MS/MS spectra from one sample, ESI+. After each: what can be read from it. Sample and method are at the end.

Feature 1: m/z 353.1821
152.0818 1
167.0815 6 C8H11N2O2+
184.1080 8 C8H14N3O2+
194.0924 1
195.0765 2 C9H11N2O3+
212.1029 10 C9H14N3O3+
222.0873 1
240.0978 1 C10H14N3O4+
278.1499 1 C14H20N3O3+ (C2H5NO2 lost)
290.1498 3 C15H20N3O3+ (CH5NO2 lost)
296.1606 2 C14H22N3O4+ (C2H3NO lost)
307.1765 12 C15H23N4O3+ (CH2O2 lost)
308.1605 4 C15H22N3O4+ (CH3NO lost)
325.1871 34 C15H25N4O4+ (CO lost)
335.1238 2
335.1713 6 C16H23N4O4+ (H2O lost)
353.1819 100 precursor
What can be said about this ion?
Composition C16H25N4O5+; not identified further. Confidence 1.00. Elutes at 134 s.

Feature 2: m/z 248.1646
69.0695 1 C5H9+
100.0752 3 C5H10NO+
136.0754 1 C8H10NO+
139.0385 1
149.1069 4
172.1116 1 C12H14N+ (C3H8O2 lost)
174.0909 2 C11H12NO+ (C4H10O lost)
186.1119 1
186.1273 1 C13H16N+ (C2H6O2 lost)
188.0704 2
188.1065 2 C12H14NO+ (C3H8O lost)
202.0856 2
202.0947 1
202.1222 1 C13H16NO+ (C2H6O lost)
204.1015 1 C12H14NO2+ (C3H8 lost)
206.1171 5 C12H16NO2+ (C3H6 lost)
212.1427 2 C15H18N+ (2 H2O lost)
220.0964 2
230.0806 1
230.1170 3
230.1534 3 C15H20NO+ (H2O lost)
248.1639 100 precursor
Which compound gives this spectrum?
Composition C15H22NO2+; not identified further. Confidence 0.99. Elutes at 136 s.

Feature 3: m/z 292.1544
59.0488 1 C3H7O+
122.0596 1 C7H8NO+
136.0612 3
146.0959 1 C10H12N+
162.0907 1 C10H12NO+
204.1012 1 C12H14NO2+ (C4H8O2 lost)
214.0853 1 C13H12NO2+ (C3H10O2 lost)
216.1375 9 C14H18NO+ (C2H4O3 lost)
230.1364 1
232.0958 1 C13H14NO3+ (C3H8O lost)
232.1326 1 C14H18NO2+ (C2H4O2 lost)
246.1117 2 C14H16NO3+ (C2H6O lost)
246.1483 1 C15H20NO2+ (CH2O2 lost)
248.1269 1 C14H18NO3+ (C2H4O lost)
248.1638 2 C15H22NO2+ (CO2 lost)
260.1272 6 C15H18NO3+ (CH4O lost)
264.1432 1
274.1064 2
274.1255 2
274.1430 4 C16H20NO3+ (H2O lost)
275.1387 1
292.1534 100 precursor
What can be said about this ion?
Composition C16H22NO4+; not identified further. Confidence 1.00. Elutes at 137 s.

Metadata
Mass spectrometer: Orbitrap Fusion Lumos
Study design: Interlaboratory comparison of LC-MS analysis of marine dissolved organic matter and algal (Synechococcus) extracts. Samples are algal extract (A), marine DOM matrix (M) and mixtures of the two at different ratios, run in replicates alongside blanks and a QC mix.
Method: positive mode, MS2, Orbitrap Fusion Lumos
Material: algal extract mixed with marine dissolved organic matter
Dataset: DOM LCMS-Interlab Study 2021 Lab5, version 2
